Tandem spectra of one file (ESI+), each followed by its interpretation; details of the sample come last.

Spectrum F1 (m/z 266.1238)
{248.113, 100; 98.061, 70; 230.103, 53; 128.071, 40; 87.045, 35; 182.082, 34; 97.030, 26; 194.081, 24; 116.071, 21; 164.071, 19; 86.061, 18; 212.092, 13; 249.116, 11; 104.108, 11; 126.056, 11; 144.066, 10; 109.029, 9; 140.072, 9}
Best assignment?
The ion is C10H20NO7+. Likely class: Carboxylic acids and derivatives. (p = 1.00). It comes off at 15 s.
Annotated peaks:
86.061: C4H8NO+
87.045: C4H7O2+
97.030: C5H5O2+
98.061: C5H8NO+
104.108: C5H14NO+
109.029: C6H5O2+
116.071: C5H10NO2+
126.056: C6H8NO2+
128.071: C6H10NO2+
140.072: C7H10NO2+
144.066: C6H10NO3+
164.071: C9H10NO2+
182.082: C9H12NO3+ (loss of CH8O4)
194.081: C10H12NO3+ (loss of H8O4)
212.092: C10H14NO4+ (loss of 3 H2O)
230.103: C10H16NO5+ (loss of 2 H2O)
248.113: C10H18NO6+ (loss of H2O)

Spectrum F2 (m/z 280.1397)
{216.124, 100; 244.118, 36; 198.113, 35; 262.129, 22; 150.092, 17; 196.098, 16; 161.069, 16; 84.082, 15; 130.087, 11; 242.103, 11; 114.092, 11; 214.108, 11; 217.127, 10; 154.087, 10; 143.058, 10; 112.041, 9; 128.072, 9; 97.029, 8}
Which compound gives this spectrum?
Likely formula C11H21NO7 ([M+H]+, ion C11H22NO7+). Likely class: Carboxylic acids and derivatives. (p = 0.99). It comes off at 19 s.
Annotated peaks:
84.082: C5H10N+
97.029: C5H5O2+
112.041: C5H6NO2+
114.092: C6H12NO+
128.072: C6H10NO2+
130.087: C6H12NO2+
150.092: C9H12NO+
154.087: C8H12NO2+
196.098: C10H14NO3+ (loss of CH8O4)
198.113: C10H16NO3+ (loss of CH6O4)
214.108: C10H16NO4+ (loss of CH6O3)
216.124: C10H18NO4+ (loss of CH2O2 + H2O)
244.118: C11H18NO5+ (loss of 2 H2O)
262.129: C11H20NO6+ (loss of H2O)
Ranked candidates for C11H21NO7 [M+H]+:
CC(C)C(NCC(=O)C(O)C(O)C(O)CO)C(=O)O, p=0.22
N-(1-Deoxy-1-fructosyl)valine, CC(C)C(NCC1(O)OC(CO)C(O)C1O)C(=O)O, p=0.20
N-(1-deoxy-fructopyranos-1-yl)-valine betaine, CC(C)C(NCC1(O)OCC(O)C(O)C1O)C(=O)O, p=0.19
CC(C)C(NC(C=O)C(O)C(O)C(O)CO)C(=O)O, p=0.08
something else, p=0.31

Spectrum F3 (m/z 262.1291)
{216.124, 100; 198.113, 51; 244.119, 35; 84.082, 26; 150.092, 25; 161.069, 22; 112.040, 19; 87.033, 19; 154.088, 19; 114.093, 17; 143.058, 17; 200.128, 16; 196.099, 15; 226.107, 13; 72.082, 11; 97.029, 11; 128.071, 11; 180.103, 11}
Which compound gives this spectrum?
The ion is C11H20NO6+. Likely class: Carboxylic acids and derivatives. (p = 0.99). It comes off at 19 s.
Annotated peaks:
72.082: C4H10N+
84.082: C5H10N+
97.029: C5H5O2+
112.040: C5H6NO2+
114.093: C6H12NO+
128.071: C6H10NO2+
150.092: C9H12NO+
154.088: C8H12NO2+
180.103: C10H14NO2+ (loss of CH6O4)
196.099: C10H14NO3+ (loss of CH6O3)
198.113: C10H16NO3+ (loss of CH2O2 + H2O)
216.124: C10H18NO4+ (loss of CH2O2)
244.119: C11H18NO5+ (loss of H2O)

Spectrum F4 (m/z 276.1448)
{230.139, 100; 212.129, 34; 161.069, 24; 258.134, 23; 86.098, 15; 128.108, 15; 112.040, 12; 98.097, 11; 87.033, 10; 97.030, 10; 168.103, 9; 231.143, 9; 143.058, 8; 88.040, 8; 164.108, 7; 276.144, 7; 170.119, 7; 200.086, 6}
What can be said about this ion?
The ion is C12H22NO6+. Likely class: Carboxylic acids and derivatives. (p = 1.00). It comes off at 20 s.
Annotated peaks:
88.040: C3H6NO2+
97.030: C5H5O2+
98.097: C6H12N+
112.040: C5H6NO2+
128.108: C7H14NO+
164.108: C10H14NO+
168.103: C9H14NO2+
170.119: C9H16NO2+
212.129: C11H18NO3+ (loss of CH2O2 + H2O)
230.139: C11H20NO4+ (loss of CH2O2)
276.144: C12H22NO6+ precursor

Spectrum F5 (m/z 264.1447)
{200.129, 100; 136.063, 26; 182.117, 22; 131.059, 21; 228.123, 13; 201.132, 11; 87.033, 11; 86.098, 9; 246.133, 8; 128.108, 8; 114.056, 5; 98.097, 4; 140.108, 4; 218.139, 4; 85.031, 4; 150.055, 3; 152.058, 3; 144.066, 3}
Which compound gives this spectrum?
Likely formula C11H21NO6 ([M+H]+, ion C11H22NO6+). Likely class: Carboxylic acids and derivatives. (p = 0.97). It comes off at 24 s.
Annotated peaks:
86.098: C5H12N+
98.097: C6H12N+
114.056: C5H8NO2+
128.108: C7H14NO+
140.108: C8H14NO+
200.129: C10H18NO3+ (loss of CH2O2 + H2O)
228.123: C11H18NO4+ (loss of 2 H2O)
Ranked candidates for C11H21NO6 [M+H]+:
CC(C)CC(NCC(=O)C(O)C(O)CO)C(=O)O, p=0.19
CC(C)CC(NCC1(O)OCC(O)C1O)C(=O)O (in silico), p=0.16
something else, p=0.65

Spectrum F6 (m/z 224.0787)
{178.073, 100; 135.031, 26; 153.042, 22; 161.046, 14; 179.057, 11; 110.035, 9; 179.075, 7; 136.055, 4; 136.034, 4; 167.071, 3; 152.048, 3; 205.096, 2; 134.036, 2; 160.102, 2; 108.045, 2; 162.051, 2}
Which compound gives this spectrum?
Likely formula C8H9N5O3 ([M+H]+, ion C8H10N5O3+). Likely class: Carboxylic acids and derivatives. (p = 1.00). It comes off at 28 s.
Annotated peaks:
110.035: C4H4N3O+
135.031: C5H3N4O+ (loss of C3H7NO2)
153.042: C5H5N4O2+ (loss of C3H5NO)
161.046: C7H5N4O+ (loss of CH5NO2)
178.073: C7H8N5O+ (loss of CH2O2)
179.057: C7H7N4O2+ (loss of CH3NO)
Ranked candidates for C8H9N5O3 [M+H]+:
2-[(6-oxo-1,7-dihydropurin-2-yl)amino]propanoic acid, CC(Nc1nc2nc[nH]c2c(=O)[nH]1)C(=O)O, p=0.47
N2-Carboxyethyl-guanine, O=C(O)CCNc1nc2nc[nH]c2c(=O)[nH]1, p=0.08
something else, p=0.45

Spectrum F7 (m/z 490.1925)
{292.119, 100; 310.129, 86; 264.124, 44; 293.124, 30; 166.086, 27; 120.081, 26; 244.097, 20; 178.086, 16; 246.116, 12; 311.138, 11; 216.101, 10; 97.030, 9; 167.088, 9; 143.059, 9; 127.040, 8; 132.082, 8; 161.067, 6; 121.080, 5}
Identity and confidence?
Likely formula C21H31NO12 ([M+H]+, ion C21H32NO12+). Likely class: Carboxylic acids and derivatives. (p = 0.96). It comes off at 34 s.
Annotated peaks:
120.081: C8H10N+
127.040: C6H7O3+
132.082: C9H10N+
178.086: C10H12NO2+
244.097: C11H16O6+•
264.124: C14H18NO4+
292.119: C15H18NO5+
310.129: C15H20NO6+
311.138: C15H21NO6+•
Ranked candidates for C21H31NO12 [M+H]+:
O=C(O)C(Cc1ccccc1)NCC1(O)OCC(O)C(OC2OC(CO)C(O)C(O)C2O)C1O, p=0.24
O=C(O)C(Cc1ccccc1)NCC1(O)OC(CO)C(OC2OC(CO)C(O)C(O)C2O)C1O (in silico), p=0.06
something else, p=0.70

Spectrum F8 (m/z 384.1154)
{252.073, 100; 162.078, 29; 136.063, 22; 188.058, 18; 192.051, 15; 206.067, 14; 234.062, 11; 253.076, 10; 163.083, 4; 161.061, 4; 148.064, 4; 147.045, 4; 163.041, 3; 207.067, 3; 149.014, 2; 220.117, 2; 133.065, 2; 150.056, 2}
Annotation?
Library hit: S-N6-succinyladenosine; C14H17N5O8; [M+H]+; O=C(O)CC(Nc1ncnc2c1ncn2C1OC(CO)C(O)C1O)C(=O)O. Class: Nucleosides, nucleotides, and analogues > Purine nucleosides. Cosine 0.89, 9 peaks. It comes off at 46 s.
Annotated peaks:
136.063: C5H6N5+ protonated adenine
162.078: C7H8N5+
188.058: C8H6N5O+
192.051: C6H10NO6+
234.062: C8H12NO7+
252.073: C8H14NO8+

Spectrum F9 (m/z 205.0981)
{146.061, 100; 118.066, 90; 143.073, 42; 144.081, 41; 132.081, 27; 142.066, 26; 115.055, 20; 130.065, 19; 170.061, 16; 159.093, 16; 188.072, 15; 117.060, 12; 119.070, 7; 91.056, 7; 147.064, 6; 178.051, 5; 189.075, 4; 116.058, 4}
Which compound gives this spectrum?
Putatively Tryptophan (C11H12N2O2, [M+H]+): c1(CC(N)C(=O)O)c[nH]c2ccccc12 Isomers are not excluded. (Indoles and derivatives). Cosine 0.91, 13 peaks. It comes off at 60 s.
Annotated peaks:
115.055: C9H7+ (loss of C2H6N2O2)
118.066: C8H8N+ (piece *c1c[nH]c2ccccc12)
130.065: C9H8N+ indolylmethyl (quinolinium)
132.081: C9H10N+ (piece *Cc1c[nH]c2ccccc12)
142.066: C10H8N+ (loss of CH5NO2)
143.073: C10H9N+•
144.081: C10H10N+ (loss of CH3NO2)
146.061: C9H8NO+ (loss of C2H5NO)
159.093: C10H11N2+ tryptophan immonium
170.061: C11H8NO+ (loss of H2O + NH3)
188.072: C11H10NO2+ (loss of NH3)

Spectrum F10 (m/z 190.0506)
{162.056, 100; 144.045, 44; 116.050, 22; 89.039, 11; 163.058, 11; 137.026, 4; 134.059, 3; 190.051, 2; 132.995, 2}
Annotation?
Neutral formula C10H7NO3 ([M+H]+); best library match Kynurenic acid, SMILES c1(=O)cc(C(=O)O)[nH]c2ccccc12. The spectrum does not separate it from 1-oxo-1,2-dihydroisoquinoline-3-carboxylic acid (O=C(O)c1cc2ccccc2c(=O)[nH]1). Class: Organoheterocyclic compounds / Quinolines and derivatives. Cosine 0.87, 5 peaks. It comes off at 97 s.
Annotated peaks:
89.039: C7H5+
116.050: C8H6N+ (loss of C2H2O3)
144.045: C9H6NO+ (loss of CH2O2)
162.056: C9H8NO2+ (loss of CO)
190.051: C10H8NO3+ precursor

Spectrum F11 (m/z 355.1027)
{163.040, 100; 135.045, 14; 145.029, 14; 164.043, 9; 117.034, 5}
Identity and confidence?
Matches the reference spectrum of Chlorogenic Acid. Formula C16H18O9, ion [M+H]+, structure O=C(C=Cc1ccc(O)c(O)c1)OC1CC(O)(C(=O)O)CC(O)C1O. Alternative with the same formula: Cryptochlorogenic acid (O=C(C=Cc1ccc(O)c(O)c1)OC1C(O)CC(O)(C(=O)O)CC1O). Compound class: Organic oxygen compounds / Organooxygen compounds. It comes off at 146 s.
Annotated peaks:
117.034: C8H5O+
135.045: C8H7O2+
145.029: C9H5O2+
163.040: C9H7O3+

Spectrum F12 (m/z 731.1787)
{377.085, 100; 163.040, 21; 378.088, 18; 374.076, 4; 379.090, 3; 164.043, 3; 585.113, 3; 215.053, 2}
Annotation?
The ion is C32H36NaO18+. Likely class: Organooxygen compounds. (p = 1.00). It comes off at 148 s.
Annotated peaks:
163.040: C9H7O3+

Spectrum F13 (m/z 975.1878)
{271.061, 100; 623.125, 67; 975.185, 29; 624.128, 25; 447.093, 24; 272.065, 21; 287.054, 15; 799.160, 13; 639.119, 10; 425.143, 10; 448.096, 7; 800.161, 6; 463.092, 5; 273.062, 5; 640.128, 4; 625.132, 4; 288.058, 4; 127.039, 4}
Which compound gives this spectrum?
Likely formula C39H42O29 ([M+H]+, ion C39H43O29+). Likely class: Flavonoids. (p = 0.92). It comes off at 162 s.
Annotated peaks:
271.061: C15H11O5+
273.062: C11H13O8+
447.093: C21H19O11+
463.092: C21H19O12+
623.125: C27H27O17+
799.160: C33H35O23+
975.185: C39H43O29+ precursor

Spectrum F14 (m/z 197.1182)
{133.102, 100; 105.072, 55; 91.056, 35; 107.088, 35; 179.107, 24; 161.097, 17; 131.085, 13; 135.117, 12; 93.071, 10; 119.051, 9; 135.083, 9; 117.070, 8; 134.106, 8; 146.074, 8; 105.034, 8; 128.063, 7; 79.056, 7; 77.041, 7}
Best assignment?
Putatively Loliolide (C11H16O3, [M+H]+): CC1(C)CC(O)CC2(C)OC(=O)C=C12. (Organoheterocyclic compounds / Benzofurans). It comes off at 187 s.
Annotated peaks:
91.056: C7H7+
117.070: C9H9+ (loss of C2H8O3)
133.102: C10H13+ (loss of CH2O2 + H2O)
135.117: C10H15+ (loss of CH2O3)
161.097: C11H13O+ (loss of 2 H2O)
179.107: C11H15O2+ (loss of H2O)

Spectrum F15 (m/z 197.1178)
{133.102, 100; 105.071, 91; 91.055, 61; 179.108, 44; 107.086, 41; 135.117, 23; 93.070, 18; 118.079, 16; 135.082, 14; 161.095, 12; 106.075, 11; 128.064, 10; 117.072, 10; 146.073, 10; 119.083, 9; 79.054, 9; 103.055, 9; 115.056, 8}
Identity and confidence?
[M+H]+ of Loliolide (C11H16O3); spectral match. C1(C)(C)CC(O)CC2(C)OC(=O)C=C12. Compound class: Organoheterocyclic compounds / Benzofurans. It comes off at 188 s.
Annotated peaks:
91.055: C7H7+
93.070: C7H9+
103.055: C8H7+ (loss of C3H10O3)
105.071: C8H9+ (loss of C3H8O3)
107.086: C8H11+ (loss of C3H6O3)
117.072: C9H9+ (loss of C2H8O3)
118.079: C9H10+•
133.102: C10H13+ (loss of CH2O2 + H2O)
135.082: C9H11O+ (loss of C2H6O2)
135.117: C10H15+ (loss of CH2O3)
179.108: C11H15O2+ (loss of H2O)

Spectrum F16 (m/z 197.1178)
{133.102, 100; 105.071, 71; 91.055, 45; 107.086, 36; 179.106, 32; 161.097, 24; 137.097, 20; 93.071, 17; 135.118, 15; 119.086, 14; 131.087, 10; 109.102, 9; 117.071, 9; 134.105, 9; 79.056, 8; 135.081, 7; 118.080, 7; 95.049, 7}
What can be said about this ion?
Level 2: Loliolide | C11H16O3 | [M+H]+ | CC1(C)CC(O)CC2(C)OC(=O)C=C12. Belongs to Organoheterocyclic compounds / Benzofurans. It comes off at 198 s.
Annotated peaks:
79.056: C6H7+
91.055: C7H7+
93.071: C7H9+
95.049: C6H7O+
105.071: C8H9+ (loss of C3H8O3)
107.086: C8H11+ (loss of C3H6O3)
109.102: C8H13+ (loss of C3H4O3)
117.071: C9H9+ (loss of C2H8O3)
119.086: C9H11+ (loss of C2H6O3)
131.087: C10H11+ (loss of CH6O3)
133.102: C10H13+ (loss of CH2O2 + H2O)
135.081: C9H11O+ (loss of C2H6O2)
135.118: C10H15+ (loss of CH2O3)
137.097: C9H13O+ (loss of C2H4O2)
161.097: C11H13O+ (loss of 2 H2O)

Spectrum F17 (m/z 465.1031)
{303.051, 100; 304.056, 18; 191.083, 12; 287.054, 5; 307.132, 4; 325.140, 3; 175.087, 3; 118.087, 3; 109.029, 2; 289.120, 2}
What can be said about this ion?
The ion is C21H21O12+. Likely class: Flavonoids. (p = 1.00). It comes off at 202 s.
Annotated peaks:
303.051: C15H11O7+

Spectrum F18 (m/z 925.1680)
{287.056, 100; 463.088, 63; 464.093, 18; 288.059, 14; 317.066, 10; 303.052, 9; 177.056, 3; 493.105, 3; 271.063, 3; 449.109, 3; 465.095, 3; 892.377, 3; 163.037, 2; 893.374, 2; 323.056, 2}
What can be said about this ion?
The ion is C42H37O24+. Likely class: Flavonoids. (p = 0.98). It comes off at 207 s.
Annotated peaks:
287.056: C15H11O6+
303.052: C15H11O7+
317.066: C16H13O7+
463.088: C21H19O12+

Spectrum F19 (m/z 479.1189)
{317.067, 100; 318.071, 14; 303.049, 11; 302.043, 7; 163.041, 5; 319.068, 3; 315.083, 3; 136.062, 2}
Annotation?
The ion is C22H23O12+. Likely class: Flavonoids. (p = 1.00). It comes off at 208 s.
Annotated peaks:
163.041: C9H7O3+
317.067: C16H13O7+

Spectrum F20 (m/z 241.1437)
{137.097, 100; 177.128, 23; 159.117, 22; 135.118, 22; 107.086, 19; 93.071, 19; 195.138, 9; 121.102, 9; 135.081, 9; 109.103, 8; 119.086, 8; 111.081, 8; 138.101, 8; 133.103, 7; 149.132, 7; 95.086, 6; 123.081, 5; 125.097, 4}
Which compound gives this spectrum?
Likely formula C13H20O4 ([M+H]+, ion C13H21O4+). (p = 0.96). It comes off at 210 s.
Annotated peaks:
93.071: C7H9+
95.086: C7H11+
107.086: C8H11+
109.103: C8H13+
111.081: C7H11O+
119.086: C9H11+
121.102: C9H13+
123.081: C8H11O+
125.097: C8H13O+
135.081: C9H11O+
135.118: C10H15+
137.097: C9H13O+
149.132: C11H17+ (loss of C2H4O4)
159.117: C12H15+ (loss of CH6O4)
177.128: C12H17O+ (loss of CH2O2 + H2O)
195.138: C12H19O2+ (loss of CH2O2)

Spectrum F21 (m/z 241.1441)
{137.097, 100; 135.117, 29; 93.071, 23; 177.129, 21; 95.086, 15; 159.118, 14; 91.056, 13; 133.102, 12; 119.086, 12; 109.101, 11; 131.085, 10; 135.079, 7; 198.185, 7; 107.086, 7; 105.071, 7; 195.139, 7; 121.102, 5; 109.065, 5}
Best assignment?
Likely formula C13H20O4 ([M+H]+, ion C13H21O4+). (p = 0.95). It comes off at 211 s.
Annotated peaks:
91.056: C7H7+
93.071: C7H9+
95.086: C7H11+
105.071: C8H9+
107.086: C8H11+
109.065: C7H9O+
109.101: C8H13+
119.086: C9H11+
121.102: C9H13+
131.085: C10H11+
133.102: C10H13+
135.117: C10H15+
137.097: C9H13O+
159.118: C12H15+ (loss of CH6O4)
177.129: C12H17O+ (loss of CH2O2 + H2O)
195.139: C12H19O2+ (loss of CH2O2)

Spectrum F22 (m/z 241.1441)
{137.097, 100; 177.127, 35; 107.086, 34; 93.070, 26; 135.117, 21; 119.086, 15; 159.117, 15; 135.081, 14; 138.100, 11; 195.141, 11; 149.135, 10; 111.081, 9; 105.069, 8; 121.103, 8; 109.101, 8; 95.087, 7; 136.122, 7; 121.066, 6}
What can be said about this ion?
Likely formula C13H20O4 ([M+H]+, ion C13H21O4+). (p = 0.95). It comes off at 216 s.
Annotated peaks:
93.070: C7H9+
95.087: C7H11+
107.086: C8H11+
109.101: C8H13+
111.081: C7H11O+
119.086: C9H11+
121.066: C8H9O+
135.081: C9H11O+
135.117: C10H15+
137.097: C9H13O+
159.117: C12H15+ (loss of CH6O4)
177.127: C12H17O+ (loss of CH2O2 + H2O)

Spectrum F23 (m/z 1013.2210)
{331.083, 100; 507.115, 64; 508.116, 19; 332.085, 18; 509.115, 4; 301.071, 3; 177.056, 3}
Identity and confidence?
The ion is C46H45O26+. (p = 0.96). It comes off at 226 s.
Annotated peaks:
331.083: C17H15O7+
507.115: C23H23O13+
509.115: C19H25O16+

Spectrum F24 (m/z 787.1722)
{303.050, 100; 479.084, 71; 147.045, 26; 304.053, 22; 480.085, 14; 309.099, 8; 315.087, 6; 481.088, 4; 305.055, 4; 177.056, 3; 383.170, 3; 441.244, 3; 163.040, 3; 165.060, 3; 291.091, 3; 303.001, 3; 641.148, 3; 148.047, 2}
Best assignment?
Likely formula C36H34O20 ([M+H]+, ion C36H35O20+). Likely class: Flavonoids. (p = 0.93). It comes off at 240 s.
Annotated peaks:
147.045: C9H7O2+
303.050: C15H11O7+
309.099: C15H17O7+
315.087: C17H15O6+
479.084: C21H19O13+

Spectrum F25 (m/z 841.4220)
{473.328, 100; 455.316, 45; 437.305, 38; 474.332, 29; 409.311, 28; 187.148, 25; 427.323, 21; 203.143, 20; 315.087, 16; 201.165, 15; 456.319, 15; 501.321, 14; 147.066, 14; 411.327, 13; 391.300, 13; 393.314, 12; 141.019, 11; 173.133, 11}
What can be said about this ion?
Likely formula C42H64O17 ([M+H]+, ion C42H65O17+). (p = 0.91). It comes off at 256 s.
Annotated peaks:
141.019: C6H5O4+
147.066: C6H11O4+
173.133: C13H17+
187.148: C14H19+
201.165: C15H21+
315.087: C17H15O6+
391.300: C28H39O+
409.311: C28H41O2+
411.327: C28H43O2+
427.323: C28H43O3+
455.316: C29H43O4+
473.328: C29H45O5+

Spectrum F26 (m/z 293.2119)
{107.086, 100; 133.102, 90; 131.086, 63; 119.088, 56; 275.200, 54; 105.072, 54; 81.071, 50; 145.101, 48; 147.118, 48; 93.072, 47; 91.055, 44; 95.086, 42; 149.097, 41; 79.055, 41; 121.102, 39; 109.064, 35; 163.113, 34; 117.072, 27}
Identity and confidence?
The ion is C18H29O3+. Likely class: Fatty Acyls. (p = 1.00). It comes off at 268 s.
Annotated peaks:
79.055: C6H7+
81.071: C6H9+
91.055: C7H7+
95.086: C7H11+
107.086: C8H11+
121.102: C9H13+
131.086: C10H11+
133.102: C10H13+
145.101: C11H13+
147.118: C11H15+
149.097: C10H13O+
163.113: C11H15O+

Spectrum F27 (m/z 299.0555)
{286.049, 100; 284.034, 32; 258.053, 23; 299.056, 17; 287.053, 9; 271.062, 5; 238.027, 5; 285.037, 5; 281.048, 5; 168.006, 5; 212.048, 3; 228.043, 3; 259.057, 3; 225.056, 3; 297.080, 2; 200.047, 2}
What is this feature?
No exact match. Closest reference: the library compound, COc1cc(O)c2c(O)c3c(c(O)c2c1)C(=O)C(C)=CC3=O ([M+H]+ 301.0707), shifted by -2.0157 (-H2). Formula C16H10O6, [M+H]+. The scaffold is a hypothesis. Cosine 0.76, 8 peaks. It comes off at 270 s.
Annotated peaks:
258.053: C14H10O5+•
271.062: C15H11O5+ (loss of CO)
284.034: C15H8O6+•
286.049: C15H10O6+•
299.056: C16H11O6+ precursor

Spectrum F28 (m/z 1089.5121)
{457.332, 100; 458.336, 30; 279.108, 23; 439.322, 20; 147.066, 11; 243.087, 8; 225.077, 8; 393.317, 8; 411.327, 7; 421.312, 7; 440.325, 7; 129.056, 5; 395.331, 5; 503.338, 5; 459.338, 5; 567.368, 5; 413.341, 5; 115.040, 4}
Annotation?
Neutral formula C52H80O24 ([M+H]+); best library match 3-GluA-28-Xyl(1-4)Rha(1-2)Ara Medicagenic acid (NMR), SMILES CC1OC(OC2C(OC(=O)C34CCC(C)(C)CC3C3=CCC5C6(C)CC(O)C(OC7OC(C(=O)O)C(O)C(O)C7O)C(C)(C(=O)O)C6CCC5(C)C3(C)CC4)OCC(O)C2O)C(O)C(O)C1OC1OCC(O)C(O)C1O. A positional isomer or stereoisomer could give the same spectrum. Compound class: Prenol lipids. It comes off at 272 s.
Annotated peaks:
115.040: C5H7O3+
129.056: C6H9O3+
147.066: C6H11O4+
225.077: C11H13O5+
243.087: C11H15O6+
279.108: C11H19O8+
393.317: C28H41O+
395.331: C28H43O+
411.327: C28H43O2+
421.312: C29H41O2+
439.322: C29H43O3+
457.332: C29H45O4+
503.338: C30H47O6+

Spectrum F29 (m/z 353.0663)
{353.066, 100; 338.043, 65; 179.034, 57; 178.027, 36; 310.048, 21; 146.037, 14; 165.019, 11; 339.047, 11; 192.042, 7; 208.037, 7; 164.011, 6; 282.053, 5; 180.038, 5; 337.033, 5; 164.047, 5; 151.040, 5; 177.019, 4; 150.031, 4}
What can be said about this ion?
C19H12O7, seen as [M+H]+. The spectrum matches Daphnoretin, COc1cc2cc(Oc3ccc4ccc(=O)oc4c3)c(=O)oc2cc1O (MSI level 2). Compound class: Phenylpropanoids and polyketides > Coumarins and derivatives. It comes off at 276 s.
Annotated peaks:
146.037: C9H6O2+•
151.040: C8H7O3+
165.019: C8H5O4+
177.019: C9H5O4+
178.027: C9H6O4+•
179.034: C9H7O4+
208.037: C10H8O5+•
310.048: C17H10O6+•
338.043: C18H10O7+•
353.066: C19H13O7+ precursor

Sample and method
Organism or sample type: Ceratotherium simum simum
Instrument: maXis
Study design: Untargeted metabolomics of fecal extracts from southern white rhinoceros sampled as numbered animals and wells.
Material: feces
Extract: methanol
Method: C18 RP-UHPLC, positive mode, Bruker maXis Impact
Project: SD Zoo - TheWilds - Maxis
Keywords: Rhino, fecal
MassIVE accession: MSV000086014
